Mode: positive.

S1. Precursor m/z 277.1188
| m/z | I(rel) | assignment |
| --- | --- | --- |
| 84.0806 | 0.10 | C5H10N+ |
| 100.0758 | 0.20 | C5H10NO+ |
| 118.0864 | 0.16 | C5H12NO2+ |
| 120.0807 | 0.10 | C8H10N+ |
| 146.0602 | 0.12 | C9H8NO+ |
| 168.0809 | 0.20 | C12H10N+ |
| 185.1079 | 0.43 | C12H13N2+ (C2H4O4 lost) |
| 188.0708 | 0.16 | C11H10NO2+ (C3H7NO2 lost) |
| 231.1130 | 0.52 | C13H15N2O2+ (CH2O2 lost) |
| 277.1183 | 1.00 | C14H17N2O4+ precursor |
-> C14H17N2O4+; most likely C14H16N2O4 as [M+H]+. No structure assigned. tR 2.9 min.

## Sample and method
Organism or sample type: Mus musculus
MS platform: Q Exactive
Study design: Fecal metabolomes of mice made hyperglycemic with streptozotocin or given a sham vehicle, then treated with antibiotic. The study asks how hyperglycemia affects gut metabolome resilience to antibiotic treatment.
Method: Q Exactive
Material: feces
Strain: C57BL/6J
Study: Hyperglycemic Gut Antibiotic Resilience
MassIVE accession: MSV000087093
